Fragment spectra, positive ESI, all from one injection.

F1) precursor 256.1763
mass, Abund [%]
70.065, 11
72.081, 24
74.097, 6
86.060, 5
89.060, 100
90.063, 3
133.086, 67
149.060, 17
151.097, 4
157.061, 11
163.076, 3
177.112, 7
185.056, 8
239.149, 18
Ion formula C10H26NO6+; adduct and structure open. Likely class: Organooxygen compounds. tR 1.0 min.
Peak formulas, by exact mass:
- 239.149 C10H23O6+ (NH3 lost)
- 177.112 C8H17O4+ (C2H9NO2 lost)
- 151.097 C6H15O4+
- 133.086 C6H13O3+
- 89.060 C4H9O2+

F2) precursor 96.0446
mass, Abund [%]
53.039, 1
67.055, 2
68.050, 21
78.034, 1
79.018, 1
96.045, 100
Ion formula C5H6NO+; adduct and structure open. tR 2.0 min.
Peak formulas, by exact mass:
- 96.045 C5H6NO+ (precursor)
- 79.018 C5H3O+ (NH3 lost)
- 78.034 C5H4N+ (H2O lost)
- 68.050 C4H6N+ (CO lost)
- 53.039 C4H5+ (HNCO lost)

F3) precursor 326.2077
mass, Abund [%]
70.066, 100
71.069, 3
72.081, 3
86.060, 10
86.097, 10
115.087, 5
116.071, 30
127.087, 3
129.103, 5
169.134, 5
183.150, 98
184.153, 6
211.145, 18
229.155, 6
Ion C16H28N3O4+, likely [M+H]+ of C16H27N3O4; structure open. Likely class: Carboxylic acids and derivatives. tR 2.0 min.
Structure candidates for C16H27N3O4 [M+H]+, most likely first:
- 0.21 Pro-Leu-Pro, CC(C)CC(NC(=O)C1CCCN1)C(=O)N1CCCC1C(=O)O
- 0.18 Pro-Ile-Pro, CCC(C)C(NC(=O)C1CCCN1)C(=O)N1CCCC1C(=O)O
- 0.61 something else
Peak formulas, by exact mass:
- 229.155 C11H21N2O3+ (C5H7NO lost)
- 211.145 C11H19N2O2+
- 183.150 C10H19N2O+
- 169.134 C9H17N2O+
- 129.103 C6H13N2O+
- 116.071 C5H10NO2+
- 115.087 C5H11N2O+
- 86.097 C5H12N+
- 86.060 C4H8NO+
- 70.066 C4H8N+

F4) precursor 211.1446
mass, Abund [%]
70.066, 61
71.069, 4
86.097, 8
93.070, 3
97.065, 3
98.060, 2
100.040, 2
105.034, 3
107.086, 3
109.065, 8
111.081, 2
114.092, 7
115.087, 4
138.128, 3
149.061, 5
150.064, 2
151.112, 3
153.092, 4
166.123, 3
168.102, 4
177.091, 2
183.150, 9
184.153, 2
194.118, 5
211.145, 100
C11H18N2O2, [M+H]+: Cyclo(proline-leucine) or an isomer (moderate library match). CC(C)CC1NC(=O)C2CCCN2C1=O. (Organic acids and derivatives > Carboxylic acids and derivatives). tR 2.5 min.
Peak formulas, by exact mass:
- 211.145 C11H19N2O2+ (precursor)
- 183.150 C10H19N2O+ (CO lost)
- 166.123 C10H16NO+ (CH3NO lost)
- 138.128 C9H16N+ (C2H3NO2 lost)
- 114.092 C6H12NO+ (C5H7NO lost)
- 86.097 C5H12N+
- 70.066 C4H8N+

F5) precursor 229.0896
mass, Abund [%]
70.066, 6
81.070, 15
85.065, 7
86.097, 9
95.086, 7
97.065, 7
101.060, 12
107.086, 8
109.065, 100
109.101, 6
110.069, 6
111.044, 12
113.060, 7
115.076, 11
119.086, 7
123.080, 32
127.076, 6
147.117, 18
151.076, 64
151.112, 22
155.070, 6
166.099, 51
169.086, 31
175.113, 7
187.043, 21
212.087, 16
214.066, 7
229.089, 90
Ion C11H17O3S+, likely [M+H]+ of C11H16O3S; structure open. tR 2.9 min.
Peak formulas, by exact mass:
- 229.089 C11H17O3S+ (precursor)
- 212.087 C11H16O2S+•
- 187.043 C8H11O3S+ (C3H6 lost)
- 169.086 C9H13O3+ (C2H4S lost)
- 166.099 C10H14O2+•
- 155.070 C8H11O3+ (C3H6S lost)
- 151.112 C10H15O+ (CH2O2S lost)
- 151.076 C9H11O2+ (C2H6OS lost)
- 147.117 C11H15+ (H2O3S lost)
- 127.076 C7H11O2+
- 123.080 C8H11O+
- 119.086 C9H11+
- 115.076 C6H11O2+
- 113.060 C6H9O2+
- 111.044 C6H7O2+
- 109.101 C8H13+
- 109.065 C7H9O+
- 107.086 C8H11+
- 101.060 C5H9O2+
- 97.065 C6H9O+
- 95.086 C7H11+
- 85.065 C5H9O+
- 81.070 C6H9+

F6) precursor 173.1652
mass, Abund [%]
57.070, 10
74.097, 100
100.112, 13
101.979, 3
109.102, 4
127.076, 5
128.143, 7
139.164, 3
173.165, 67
Ion C9H21N2O+, likely [M+H]+ of C9H20N2O; structure open. tR 3.6 min.
Peak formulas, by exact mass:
- 173.165 C9H21N2O+ (precursor)
- 128.143 C8H18N+ (CH3NO lost)
- 109.102 C8H13+ (CH8N2O lost)
- 100.112 C6H14N+ (C3H7NO lost)
- 74.097 C4H12N+ (C5H9NO lost)
- 57.070 C4H9+

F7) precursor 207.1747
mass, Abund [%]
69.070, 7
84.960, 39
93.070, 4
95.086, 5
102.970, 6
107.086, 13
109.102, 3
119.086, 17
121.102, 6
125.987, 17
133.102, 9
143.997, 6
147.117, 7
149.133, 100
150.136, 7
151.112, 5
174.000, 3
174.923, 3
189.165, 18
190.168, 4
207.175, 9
Ion formula C14H23O+; adduct and structure open. tR 4.0 min.
Structure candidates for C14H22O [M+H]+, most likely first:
- 0.16 alpha-Irone, CC(=O)C=CC1C(C)=CCC(C)C1(C)C
- 0.04 C=C1CCCC2(C)CCC(CC(C)=O)C12
- 0.80 something else
Peak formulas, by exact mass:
- 207.175 C14H23O+ (precursor)
- 189.165 C14H21+ (H2O lost)
- 151.112 C10H15O+ (C4H8 lost)
- 149.133 C11H17+ (C3H6O lost)
- 147.117 C11H15+ (C3H8O lost)
- 133.102 C10H13+ (C4H10O lost)
- 121.102 C9H13+ (C5H10O lost)
- 119.086 C9H11+ (C5H12O lost)
- 107.086 C8H11+
- 95.086 C7H11+
- 69.070 C5H9+

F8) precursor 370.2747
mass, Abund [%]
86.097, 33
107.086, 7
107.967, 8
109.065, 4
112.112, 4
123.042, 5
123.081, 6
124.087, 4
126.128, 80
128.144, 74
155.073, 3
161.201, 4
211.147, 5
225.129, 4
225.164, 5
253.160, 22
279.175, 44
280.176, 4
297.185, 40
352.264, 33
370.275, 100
Best ion formula, uncertain: C24H36NO2+. tR 4.4 min.
Peak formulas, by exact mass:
- 370.275 C24H36NO2+ (precursor)
- 352.264 C24H34NO+ (H2O lost)
- 297.185 C20H25O2+ (C4H11N lost)
- 253.160 C18H21O+
- 225.164 C17H21+
- 128.144 C8H18N+
- 126.128 C8H16N+
- 123.081 C8H11O+
- 112.112 C7H14N+
- 109.065 C7H9O+
- 107.086 C8H11+
- 86.097 C5H12N+

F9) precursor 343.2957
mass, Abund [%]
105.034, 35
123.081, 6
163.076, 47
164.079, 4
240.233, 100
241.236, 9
Ion formula C19H39N2O3+; adduct and structure open. Likely class: Carboxylic acids and derivatives. tR 4.5 min.
Peak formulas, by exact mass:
- 240.233 C15H30NO+
- 163.076 C10H11O2+
- 123.081 C8H11O+
- 105.034 C7H5O+

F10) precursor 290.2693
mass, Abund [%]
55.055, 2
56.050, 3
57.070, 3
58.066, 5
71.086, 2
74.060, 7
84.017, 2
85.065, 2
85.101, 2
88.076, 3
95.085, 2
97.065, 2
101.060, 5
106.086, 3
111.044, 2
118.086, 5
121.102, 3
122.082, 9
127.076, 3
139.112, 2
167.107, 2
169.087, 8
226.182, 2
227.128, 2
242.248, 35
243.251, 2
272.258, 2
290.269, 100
Ion formula C16H36NO3+; adduct and structure open. tR 4.5 min.
Peak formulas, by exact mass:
- 290.269 C16H36NO3+ (precursor)
- 242.248 C15H32NO+ (CH4O2 lost)
- 139.112 C9H15O+
- 127.076 C7H11O2+
- 122.082 C4H12NO3+
- 121.102 C9H13+
- 118.086 C5H12NO2+
- 106.086 C4H12NO2+
- 101.060 C5H9O2+
- 97.065 C6H9O+
- 95.085 C7H11+
- 88.076 C4H10NO+
- 85.101 C6H13+
- 85.065 C5H9O+
- 74.060 C3H8NO+
- 71.086 C5H11+
- 58.066 C3H8N+
- 57.070 C4H9+
- 56.050 C3H6N+
- 55.055 C4H7+

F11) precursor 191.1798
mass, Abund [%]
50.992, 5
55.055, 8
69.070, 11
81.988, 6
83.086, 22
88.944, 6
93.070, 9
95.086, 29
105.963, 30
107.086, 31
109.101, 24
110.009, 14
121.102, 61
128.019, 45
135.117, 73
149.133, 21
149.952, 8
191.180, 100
Ion formula C14H23+; adduct and structure open. tR 5.1 min.
Peak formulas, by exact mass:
- 191.180 C14H23+ (precursor)
- 149.133 C11H17+ (C3H6 lost)
- 135.117 C10H15+ (C4H8 lost)
- 121.102 C9H13+ (C5H10 lost)
- 109.101 C8H13+ (C6H10 lost)
- 107.086 C8H11+ (C6H12 lost)
- 95.086 C7H11+ (C7H12 lost)
- 93.070 C7H9+ (C7H14 lost)
- 83.086 C6H11+
- 69.070 C5H9+
- 55.055 C4H7+

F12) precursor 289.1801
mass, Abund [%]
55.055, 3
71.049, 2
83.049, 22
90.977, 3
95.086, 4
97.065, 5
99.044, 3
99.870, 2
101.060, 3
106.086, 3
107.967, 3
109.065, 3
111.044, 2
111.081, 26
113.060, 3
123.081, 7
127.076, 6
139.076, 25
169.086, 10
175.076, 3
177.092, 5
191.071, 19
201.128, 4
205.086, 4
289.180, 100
Ion formula C18H25O3+; adduct and structure open. tR 5.2 min.
Peak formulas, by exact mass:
- 289.180 C18H25O3+ (precursor)
- 205.086 C12H13O3+ (C6H12 lost)
- 201.128 C14H17O+ (C4H8O2 lost)
- 191.071 C11H11O3+ (C7H14 lost)
- 177.092 C11H13O2+
- 175.076 C11H11O2+
- 169.086 C9H13O3+
- 139.076 C8H11O2+
- 127.076 C7H11O2+
- 123.081 C8H11O+
- 113.060 C6H9O2+
- 111.081 C7H11O+
- 111.044 C6H7O2+
- 109.065 C7H9O+
- 101.060 C5H9O2+
- 99.044 C5H7O2+
- 97.065 C6H9O+
- 95.086 C7H11+
- 83.049 C5H7O+
- 71.049 C4H7O+
- 55.055 C4H7+

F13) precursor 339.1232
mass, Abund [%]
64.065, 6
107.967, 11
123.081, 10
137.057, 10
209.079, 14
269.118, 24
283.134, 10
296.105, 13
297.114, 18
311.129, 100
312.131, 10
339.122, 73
Ion formula C20H19O5+; adduct and structure open. tR 6.0 min.
Peak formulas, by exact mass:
- 339.122 C20H19O5+ (precursor)
- 311.129 C19H19O4+ (CO lost)
- 297.114 C18H17O4+ (C2H2O lost)
- 296.105 C18H16O4+•
- 283.134 C18H19O3+ (C2O2 lost)
- 269.118 C17H17O3+ (C3H2O2 lost)
- 123.081 C8H11O+

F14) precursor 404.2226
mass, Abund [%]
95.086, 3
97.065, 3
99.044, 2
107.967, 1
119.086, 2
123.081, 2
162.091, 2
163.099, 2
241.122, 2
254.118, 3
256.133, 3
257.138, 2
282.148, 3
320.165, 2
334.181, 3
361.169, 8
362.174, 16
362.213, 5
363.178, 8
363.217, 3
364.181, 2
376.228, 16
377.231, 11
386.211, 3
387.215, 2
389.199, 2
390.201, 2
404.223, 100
Ion C26H30NO3+, likely [M+H]+ of C26H29NO3; structure open. tR 6.4 min.
Peak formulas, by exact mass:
- 404.223 C26H30NO3+ (precursor)
- 389.199 C25H27NO3+•
- 386.211 C26H28NO2+ (H2O lost)
- 376.228 C25H30NO2+ (CO lost)
- 362.213 C24H28NO2+ (C2H2O lost)
- 361.169 C23H23NO3+•
- 334.181 C22H24NO2+ (C4H6O lost)
- 320.165 C21H22NO2+ (C5H8O lost)
- 254.118 C16H16NO2+
- 241.122 C16H17O2+
- 163.099 C10H13NO+•
- 162.091 C10H12NO+
- 123.081 C8H11O+
- 119.086 C9H11+
- 99.044 C5H7O2+
- 97.065 C6H9O+
- 95.086 C7H11+

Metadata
Organism or sample type: Homo sapiens
Mass spectrometer: Q Exactive
Sample metadata: treatment: hydrogen peroxide bleaching; method: C18 LC-MS/MS positive mode DDA, Q Exactive; material: tooth crown (enamel and dentin)
Project: phase 3 300 human teeth samples
Keywords: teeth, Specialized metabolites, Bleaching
